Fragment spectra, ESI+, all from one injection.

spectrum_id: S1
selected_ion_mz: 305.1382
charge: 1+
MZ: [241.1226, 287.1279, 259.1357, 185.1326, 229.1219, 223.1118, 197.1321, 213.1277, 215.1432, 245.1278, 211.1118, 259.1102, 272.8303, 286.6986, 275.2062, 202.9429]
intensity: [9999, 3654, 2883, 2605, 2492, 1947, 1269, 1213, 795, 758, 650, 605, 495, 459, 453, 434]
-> Likely formula C17H20O5 ([M+H]+, ion C17H21O5+). Estimated probability 0.77. RT = 3.2 min.
Assigned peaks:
- 287.1279 C17H19O4+ (H2O lost)
- 241.1226 C16H17O2+ (CH2O2 + H2O lost)
- 229.1219 C15H17O2+ (C2H4O3 lost)
- 223.1118 C16H15O+ (CH6O4 lost)
- 215.1432 C15H19O+ (C2H2O4 lost)
- 213.1277 C15H17O+ (C2H4O4 lost)
- 211.1118 C15H15O+ (C2H6O4 lost)
- 197.1321 C15H17+
- 185.1326 C14H17+

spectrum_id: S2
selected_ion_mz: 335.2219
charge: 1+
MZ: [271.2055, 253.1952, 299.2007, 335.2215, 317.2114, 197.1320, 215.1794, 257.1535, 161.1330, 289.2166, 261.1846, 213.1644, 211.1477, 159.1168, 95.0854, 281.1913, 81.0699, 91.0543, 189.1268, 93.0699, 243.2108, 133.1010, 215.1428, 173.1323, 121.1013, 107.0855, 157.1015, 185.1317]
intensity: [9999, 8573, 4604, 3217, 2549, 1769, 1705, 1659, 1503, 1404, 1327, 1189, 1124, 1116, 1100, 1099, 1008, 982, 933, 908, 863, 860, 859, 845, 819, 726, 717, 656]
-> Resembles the [M+H]+ spectrum of 8-hydroxy-4-(propan-2-ylidene)-10-oxatricyclo[7.2.1.01,5]dodecane-8-carboxylic acid (CC(C)=C1CCC23COC(C2)C(O)(C(=O)O)CCC13, m/z 267.1591); the precursor differs by +C5H8. So [M+H]+ of C20H30O4. The formula is firmer than the structure. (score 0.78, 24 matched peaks). RT = 3.3 min.
Assigned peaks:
- 335.2215 C20H31O4+ precursor
- 317.2114 C20H29O3+ (H2O lost)
- 299.2007 C20H27O2+ (2 H2O lost)
- 289.2166 C19H29O2+ (CH2O2 lost)
- 271.2055 C19H27O+ (CH2O2 + H2O lost)
- 253.1952 C19H25+ (CH6O4 lost)
- 243.2108 C18H27+ (C2H4O4 lost)
- 215.1794 C16H23+
- 215.1428 C15H19O+
- 213.1644 C16H21+
- 185.1317 C14H17+
- 173.1323 C13H17+
- 161.1330 C12H17+
- 159.1168 C12H15+
- 157.1015 C12H13+
- 133.1010 C10H13+
- 121.1013 C9H13+
- 107.0855 C8H11+
- 95.0854 C7H11+
- 93.0699 C7H9+
- 91.0543 C7H7+
- 81.0699 C6H9+

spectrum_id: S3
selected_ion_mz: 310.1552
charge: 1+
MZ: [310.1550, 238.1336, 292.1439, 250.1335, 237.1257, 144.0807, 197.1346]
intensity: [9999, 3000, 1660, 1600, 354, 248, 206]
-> Likely formula C18H19N3O2 ([M+H]+, ion C18H20N3O2+). Estimated probability 0.89. RT = 3.4 min.
Assigned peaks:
- 310.1550 C18H20N3O2+ precursor
- 292.1439 C18H18N3O+ (H2O lost)
- 250.1335 C16H16N3+ (C2H4O2 lost)
- 238.1336 C15H16N3+ (C3H4O2 lost)
- 237.1257 C15H15N3+•
- 144.0807 C10H10N+
Possible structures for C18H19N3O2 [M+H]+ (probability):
- Cc1cc2nc(-c3ccc(N)cc3)n(CCC(=O)O)c2cc1C, p=0.09
- Cc1nc2c(-c3ccccc3)c(C)nn2c(C)c1CCC(=O)O, p=0.04
- something else, p=0.87

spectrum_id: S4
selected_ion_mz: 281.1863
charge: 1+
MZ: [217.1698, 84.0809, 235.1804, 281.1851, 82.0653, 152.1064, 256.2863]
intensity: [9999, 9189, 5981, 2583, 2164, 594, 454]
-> Tentative composition C15H25N2O3+. Estimated probability 0.62. RT = 3.4 min.
Assigned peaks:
- 281.1851 C15H25N2O3+ precursor
- 235.1804 C14H23N2O+ (CH2O2 lost)
- 217.1698 C14H21N2+ (CH2O2 + H2O lost)
- 152.1064 C9H14NO+
- 84.0809 C5H10N+
- 82.0653 C5H8N+

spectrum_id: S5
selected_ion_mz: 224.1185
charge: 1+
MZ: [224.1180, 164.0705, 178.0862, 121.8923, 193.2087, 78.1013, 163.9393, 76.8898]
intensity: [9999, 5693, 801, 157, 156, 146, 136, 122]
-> No annotation. RT = 3.5 min

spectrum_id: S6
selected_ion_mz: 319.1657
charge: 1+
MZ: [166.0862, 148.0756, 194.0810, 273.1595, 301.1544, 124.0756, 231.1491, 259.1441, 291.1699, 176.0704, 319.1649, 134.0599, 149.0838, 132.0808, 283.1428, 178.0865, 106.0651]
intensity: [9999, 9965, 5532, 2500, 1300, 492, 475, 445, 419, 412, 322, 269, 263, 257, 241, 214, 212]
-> Likely formula C17H22N2O4 ([M+H]+, ion C17H23N2O4+). Estimated probability 0.95. RT = 3.5 min.
Assigned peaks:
- 319.1649 C17H23N2O4+ precursor
- 301.1544 C17H21N2O3+ (H2O lost)
- 291.1699 C16H23N2O3+ (CO lost)
- 273.1595 C16H21N2O2+ (CH2O2 lost)
- 259.1441 C15H19N2O2+ (C2H4O2 lost)
- 231.1491 C14H19N2O+ (C3H4O3 lost)
- 194.0810 C10H12NO3+
- 176.0704 C10H10NO2+
- 166.0862 C9H12NO2+
- 148.0756 C9H10NO+
- 124.0756 C7H10NO+

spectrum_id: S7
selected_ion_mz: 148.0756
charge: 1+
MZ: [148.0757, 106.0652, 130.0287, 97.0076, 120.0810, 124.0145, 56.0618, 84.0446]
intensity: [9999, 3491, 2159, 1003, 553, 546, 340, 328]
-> The ion is C9H10NO+. Estimated probability 1.00. RT = 3.5 min.
Assigned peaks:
- 148.0757 C9H10NO+ precursor
- 120.0810 C8H10N+ (CO lost)
- 106.0652 C7H8N+ (C2H2O lost)
- 84.0446 C4H6NO+ (C5H4 lost)
Possible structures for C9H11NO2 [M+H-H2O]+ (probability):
- 3-(4-Aminophenyl)propionic acid, Nc1ccc(CCC(=O)O)cc1, p=0.23
- something else, p=0.77

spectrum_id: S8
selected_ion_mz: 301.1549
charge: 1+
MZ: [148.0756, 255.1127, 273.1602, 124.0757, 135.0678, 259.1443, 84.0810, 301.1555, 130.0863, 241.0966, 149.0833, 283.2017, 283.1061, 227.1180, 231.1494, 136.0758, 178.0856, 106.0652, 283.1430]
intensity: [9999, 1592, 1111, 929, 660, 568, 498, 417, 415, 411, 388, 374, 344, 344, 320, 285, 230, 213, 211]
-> The ion is C17H21N2O3+. Estimated probability 1.00. RT = 3.5 min.
Assigned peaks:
- 301.1555 C17H21N2O3+ precursor
- 273.1602 C16H21N2O2+ (CO lost)
- 259.1443 C15H19N2O2+ (C2H2O lost)
- 255.1127 C15H15N2O2+ (C2H6O lost)
- 241.0966 C14H13N2O2+ (C3H8O lost)
- 148.0756 C9H10NO+
- 130.0863 C6H12NO2+
- 124.0757 C7H10NO+
- 84.0810 C5H10N+

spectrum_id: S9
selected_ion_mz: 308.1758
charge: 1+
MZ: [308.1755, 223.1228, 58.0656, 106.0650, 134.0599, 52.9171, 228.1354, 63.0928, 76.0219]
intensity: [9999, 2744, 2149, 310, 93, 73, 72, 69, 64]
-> Likely formula C19H21N3O ([M+H]+, ion C19H22N3O+). Estimated probability 0.71. RT = 3.6 min.
Assigned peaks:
- 308.1755 C19H22N3O+ precursor
- 223.1228 C15H15N2+ (C4H7NO lost)
- 106.0650 C7H8N+
- 58.0656 C3H8N+

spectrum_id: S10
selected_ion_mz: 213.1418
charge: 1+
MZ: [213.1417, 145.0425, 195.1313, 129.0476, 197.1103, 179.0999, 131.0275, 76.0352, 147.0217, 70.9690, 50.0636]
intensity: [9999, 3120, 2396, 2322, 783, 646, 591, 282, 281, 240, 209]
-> Unassigned. RT = 3.6 min

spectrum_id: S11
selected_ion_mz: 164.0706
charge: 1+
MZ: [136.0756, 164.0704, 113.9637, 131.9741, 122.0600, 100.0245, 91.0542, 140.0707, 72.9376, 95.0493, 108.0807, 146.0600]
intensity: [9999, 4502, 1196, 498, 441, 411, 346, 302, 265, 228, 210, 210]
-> The ion is C9H10NO2+. Estimated probability 0.98. RT = 3.7 min.
Assigned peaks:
- 164.0704 C9H10NO2+ precursor
- 136.0756 C8H10NO+ (CO lost)
- 122.0600 C7H8NO+ (C2H2O lost)
Possible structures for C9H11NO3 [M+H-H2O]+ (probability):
- Tyrosine, NC(Cc1ccc(O)cc1)C(=O)O, p=0.15
- 2-(2-imino-6-oxocyclohexylidene)propanoic acid, CC(C(=O)O)=C1C(=N)CCCC1=O, p=0.05
- CC(=O)c1c(CO)cnc(C)c1O, p=0.04
- 3-Hydroxyphenylalanine, NC(Cc1cccc(O)c1)C(=O)O, p=0.03
- something else, p=0.73

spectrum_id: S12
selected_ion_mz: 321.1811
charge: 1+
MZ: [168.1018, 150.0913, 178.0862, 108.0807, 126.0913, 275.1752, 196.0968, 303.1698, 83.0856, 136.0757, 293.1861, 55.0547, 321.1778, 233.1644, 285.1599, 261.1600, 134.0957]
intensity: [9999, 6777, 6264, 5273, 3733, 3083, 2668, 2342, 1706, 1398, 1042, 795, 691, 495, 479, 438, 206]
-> The ion is C17H25N2O4+. Estimated probability 1.00. RT = 3.7 min.
Assigned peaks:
- 321.1778 C17H25N2O4+ precursor
- 303.1698 C17H23N2O3+ (H2O lost)
- 293.1861 C16H25N2O3+ (CO lost)
- 285.1599 C17H21N2O2+ (2 H2O lost)
- 275.1752 C16H23N2O2+ (CH2O2 lost)
- 261.1600 C15H21N2O2+ (C2H4O2 lost)
- 233.1644 C14H21N2O+ (C3H4O3 lost)
- 196.0968 C10H14NO3+
- 178.0862 C10H12NO2+
- 168.1018 C9H14NO2+
- 150.0913 C9H12NO+
- 136.0757 C8H10NO+
- 126.0913 C7H12NO+
- 108.0807 C7H10N+
- 83.0856 C6H11+
- 55.0547 C4H7+

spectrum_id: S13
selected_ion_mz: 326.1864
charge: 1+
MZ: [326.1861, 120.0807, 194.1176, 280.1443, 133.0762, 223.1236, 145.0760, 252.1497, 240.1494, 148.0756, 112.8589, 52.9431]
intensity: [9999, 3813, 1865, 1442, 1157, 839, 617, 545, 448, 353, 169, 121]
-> The ion is C19H24N3O2+. Estimated probability 0.92. RT = 3.7 min.
Assigned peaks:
- 326.1861 C19H24N3O2+ precursor
- 280.1443 C17H18N3O+ (C2H6O lost)
- 252.1497 C16H18N3+ (C3H6O2 lost)
- 240.1494 C15H18N3+ (C4H6O2 lost)
- 223.1236 C15H15N2+
- 194.1176 C11H16NO2+
- 148.0756 C9H10NO+
- 145.0760 C9H9N2+
- 133.0762 C8H9N2+
- 120.0807 C8H10N+

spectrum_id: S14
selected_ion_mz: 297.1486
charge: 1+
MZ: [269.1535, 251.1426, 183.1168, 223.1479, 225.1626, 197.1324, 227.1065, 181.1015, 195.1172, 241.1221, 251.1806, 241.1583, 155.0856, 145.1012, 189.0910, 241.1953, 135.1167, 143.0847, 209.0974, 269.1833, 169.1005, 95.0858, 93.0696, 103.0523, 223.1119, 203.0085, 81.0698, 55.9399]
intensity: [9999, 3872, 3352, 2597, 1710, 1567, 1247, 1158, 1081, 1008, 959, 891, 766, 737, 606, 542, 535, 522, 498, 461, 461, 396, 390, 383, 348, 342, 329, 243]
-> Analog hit: 11-Methyl-6-methylidene-16-oxo-15-oxapentacyclo[9.3.2.15,8.01,10.02,8]heptadecane-9-carboxylic acid | C=C1CC23CC1CCC2C12CCCC(C)(C(=O)O1)C2C3C(=O)O | [M+H-H2O]+ | delta -2.0157 | -H2. Ion formula C19H21O3+. The link is tentative. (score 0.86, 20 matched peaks). RT = 3.8 min.
Assigned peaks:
- 269.1535 C18H21O2+ (CO lost)
- 251.1426 C18H19O+ (CH2O2 lost)
- 241.1583 C17H21O+ (C2O2 lost)
- 241.1221 C16H17O2+ (C3H4O lost)
- 227.1065 C15H15O2+ (C4H6O lost)
- 223.1479 C17H19+ (C2H2O3 lost)
- 223.1119 C16H15O+ (C3H6O2 lost)
- 197.1324 C15H17+
- 195.1172 C15H15+
- 189.0910 C12H13O2+
- 183.1168 C14H15+
- 181.1015 C14H13+
- 169.1005 C13H13+
- 155.0856 C12H11+
- 145.1012 C11H13+
- 143.0847 C11H11+
- 95.0858 C7H11+
- 93.0696 C7H9+
- 81.0698 C6H9+

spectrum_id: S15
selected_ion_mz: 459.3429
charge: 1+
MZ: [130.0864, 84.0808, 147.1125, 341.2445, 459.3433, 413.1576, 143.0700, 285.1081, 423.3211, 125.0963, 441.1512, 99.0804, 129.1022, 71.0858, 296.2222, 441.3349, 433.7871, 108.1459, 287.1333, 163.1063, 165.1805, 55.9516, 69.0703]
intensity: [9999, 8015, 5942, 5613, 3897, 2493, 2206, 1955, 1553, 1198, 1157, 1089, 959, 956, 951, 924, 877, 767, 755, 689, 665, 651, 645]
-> Tentative composition C24H47N2O6+. Estimated probability 0.74. RT = 3.8 min.
Assigned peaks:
- 459.3433 C24H47N2O6+ precursor
- 423.3211 C24H43N2O4+ (2 H2O lost)
- 341.2445 C18H33N2O4+
- 296.2222 C17H30NO3+
- 147.1125 C6H15N2O2+
- 143.0700 C7H11O3+
- 130.0864 C6H12NO2+
- 129.1022 C6H13N2O+
- 125.0963 C8H13O+
- 99.0804 C6H11O+
- 84.0808 C5H10N+
- 71.0858 C5H11+
- 69.0703 C5H9+

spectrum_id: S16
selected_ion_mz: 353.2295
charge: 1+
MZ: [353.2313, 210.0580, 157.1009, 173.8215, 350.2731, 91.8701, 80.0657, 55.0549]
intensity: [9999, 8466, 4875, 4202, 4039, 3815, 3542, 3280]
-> Not annotated. RT = 3.9 min

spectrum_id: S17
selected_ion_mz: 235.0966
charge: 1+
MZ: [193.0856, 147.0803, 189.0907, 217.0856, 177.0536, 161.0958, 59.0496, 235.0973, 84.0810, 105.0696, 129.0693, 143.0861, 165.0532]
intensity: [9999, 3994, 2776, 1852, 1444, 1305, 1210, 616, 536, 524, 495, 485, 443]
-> The ion is C13H15O4+. Estimated probability 1.00. RT = 4.0 min.
Assigned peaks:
- 235.0973 C13H15O4+ precursor
- 217.0856 C13H13O3+ (H2O lost)
- 193.0856 C11H13O3+ (C2H2O lost)
- 189.0907 C12H13O2+ (CH2O2 lost)
- 177.0536 C10H9O3+ (C3H6O lost)
- 161.0958 C11H13O+ (C2H2O3 lost)
- 147.0803 C10H11O+ (C3H4O3 lost)
- 143.0861 C11H11+ (C2H4O4 lost)
- 129.0693 C10H9+
- 105.0696 C8H9+
- 59.0496 C3H7O+

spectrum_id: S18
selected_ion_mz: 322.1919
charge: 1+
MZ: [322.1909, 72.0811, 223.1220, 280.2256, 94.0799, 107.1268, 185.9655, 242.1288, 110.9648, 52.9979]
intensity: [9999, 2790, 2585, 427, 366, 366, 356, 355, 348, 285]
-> Unassigned. RT = 4.1 min

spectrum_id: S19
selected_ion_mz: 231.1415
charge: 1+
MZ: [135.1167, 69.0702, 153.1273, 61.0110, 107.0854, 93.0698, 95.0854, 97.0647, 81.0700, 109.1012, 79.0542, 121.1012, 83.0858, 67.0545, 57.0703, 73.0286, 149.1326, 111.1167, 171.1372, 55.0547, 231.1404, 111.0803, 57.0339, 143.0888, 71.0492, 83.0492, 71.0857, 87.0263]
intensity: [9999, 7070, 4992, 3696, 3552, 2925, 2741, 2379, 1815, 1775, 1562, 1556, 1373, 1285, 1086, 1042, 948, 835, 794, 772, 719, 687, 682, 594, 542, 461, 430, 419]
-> The ion is C12H23O2S+. Estimated probability 0.99. RT = 4.2 min.
Assigned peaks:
- 231.1404 C12H23O2S+ precursor
- 171.1372 C10H19O2+ (C2H4S lost)
- 153.1273 C10H17O+ (C2H6OS lost)
- 149.1326 C11H17+ (CH6O2S lost)
- 143.0888 C8H15S+ (C4H8O2 lost)
- 135.1167 C10H15+ (C2H8O2S lost)
- 121.1012 C9H13+
- 111.1167 C8H15+
- 111.0803 C7H11O+
- 109.1012 C8H13+
- 107.0854 C8H11+
- 97.0647 C6H9O+
- 95.0854 C7H11+
- 93.0698 C7H9+
- 87.0263 C4H7S+
- 83.0858 C6H11+
- 83.0492 C5H7O+
- 81.0700 C6H9+
- 79.0542 C6H7+
- 73.0286 C3H5O2+
- 71.0857 C5H11+
- 71.0492 C4H7O+
- 69.0702 C5H9+
- 67.0545 C5H7+
- 61.0110 C2H5S+
- 57.0703 C4H9+
- 57.0339 C3H5O+
- 55.0547 C4H7+

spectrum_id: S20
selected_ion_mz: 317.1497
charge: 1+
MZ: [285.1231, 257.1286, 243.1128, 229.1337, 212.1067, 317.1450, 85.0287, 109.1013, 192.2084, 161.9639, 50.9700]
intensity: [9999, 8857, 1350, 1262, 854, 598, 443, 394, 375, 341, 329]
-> Likely formula C17H20N2O4 ([M+H]+, ion C17H21N2O4+). Estimated probability 0.82. RT = 4.2 min.
Assigned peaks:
- 285.1231 C16H17N2O3+ (CH4O lost)
- 257.1286 C15H17N2O2+ (C2H4O2 lost)
- 243.1128 C14H15N2O2+ (C3H6O2 lost)
- 229.1337 C14H17N2O+ (C3H4O3 lost)
- 212.1067 C14H14NO+
- 85.0287 C4H5O2+

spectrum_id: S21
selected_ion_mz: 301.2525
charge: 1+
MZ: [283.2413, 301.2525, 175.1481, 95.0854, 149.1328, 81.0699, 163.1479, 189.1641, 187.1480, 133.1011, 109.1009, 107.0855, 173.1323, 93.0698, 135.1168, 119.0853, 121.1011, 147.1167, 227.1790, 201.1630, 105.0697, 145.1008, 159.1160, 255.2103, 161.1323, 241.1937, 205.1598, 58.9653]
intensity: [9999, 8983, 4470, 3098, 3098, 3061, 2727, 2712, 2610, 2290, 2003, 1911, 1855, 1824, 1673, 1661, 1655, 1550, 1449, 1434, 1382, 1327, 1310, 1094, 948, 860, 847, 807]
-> The ion is C21H33O+. Class: Steroids and steroid derivatives. Estimated probability 1.00. RT = 4.3 min.
Assigned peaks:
- 301.2525 C21H33O+ precursor
- 283.2413 C21H31+ (H2O lost)
- 255.2103 C19H27+ (C2H6O lost)
- 227.1790 C17H23+ (C4H10O lost)
- 201.1630 C15H21+
- 189.1641 C14H21+
- 187.1480 C14H19+
- 175.1481 C13H19+
- 173.1323 C13H17+
- 163.1479 C12H19+
- 161.1323 C12H17+
- 159.1160 C12H15+
- 149.1328 C11H17+
- 147.1167 C11H15+
- 145.1008 C11H13+
- 135.1168 C10H15+
- 133.1011 C10H13+
- 121.1011 C9H13+
- 119.0853 C9H11+
- 109.1009 C8H13+
- 107.0855 C8H11+
- 105.0697 C8H9+
- 95.0854 C7H11+
- 93.0698 C7H9+
- 81.0699 C6H9+

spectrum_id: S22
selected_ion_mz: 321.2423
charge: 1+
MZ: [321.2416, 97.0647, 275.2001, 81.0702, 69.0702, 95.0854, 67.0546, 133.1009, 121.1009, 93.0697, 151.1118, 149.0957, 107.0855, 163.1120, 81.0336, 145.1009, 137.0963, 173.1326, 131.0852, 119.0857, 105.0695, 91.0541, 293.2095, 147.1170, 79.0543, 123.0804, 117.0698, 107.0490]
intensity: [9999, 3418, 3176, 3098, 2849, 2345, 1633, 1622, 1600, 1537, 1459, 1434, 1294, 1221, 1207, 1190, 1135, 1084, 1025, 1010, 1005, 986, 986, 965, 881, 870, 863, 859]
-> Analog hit: FA 20:3 | [M+H]+ | delta +13.9793 | +O -H2. So [M+H]+ of C20H32O3. Treat the relationship as a lead only. RT = 4.3 min.
Assigned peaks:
- 321.2416 C20H33O3+ precursor
- 275.2001 C18H27O2+ (C2H6O lost)
- 173.1326 C13H17+
- 163.1120 C11H15O+
- 151.1118 C10H15O+
- 149.0957 C10H13O+
- 147.1170 C11H15+
- 145.1009 C11H13+
- 137.0963 C9H13O+
- 133.1009 C10H13+
- 131.0852 C10H11+
- 123.0804 C8H11O+
- 121.1009 C9H13+
- 119.0857 C9H11+
- 117.0698 C9H9+
- 107.0855 C8H11+
- 107.0490 C7H7O+
- 105.0695 C8H9+
- 97.0647 C6H9O+
- 95.0854 C7H11+
- 93.0697 C7H9+
- 91.0541 C7H7+
- 81.0702 C6H9+
- 81.0336 C5H5O+
- 79.0543 C6H7+
- 69.0702 C5H9+
- 67.0546 C5H7+

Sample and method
Source given for the study: environmental samples
Instrument: Q Exactive
Preparation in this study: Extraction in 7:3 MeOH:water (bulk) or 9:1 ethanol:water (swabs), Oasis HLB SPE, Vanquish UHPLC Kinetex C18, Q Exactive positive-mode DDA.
Study design: Environmental samples from many habitats (soil, sediment, water, plants, animals) contributed to the Earth Microbiome Project were profiled by untargeted LC-MS/MS. The design is a cross-habitat survey without a single intervention; blanks and QC mixes are included.
Method: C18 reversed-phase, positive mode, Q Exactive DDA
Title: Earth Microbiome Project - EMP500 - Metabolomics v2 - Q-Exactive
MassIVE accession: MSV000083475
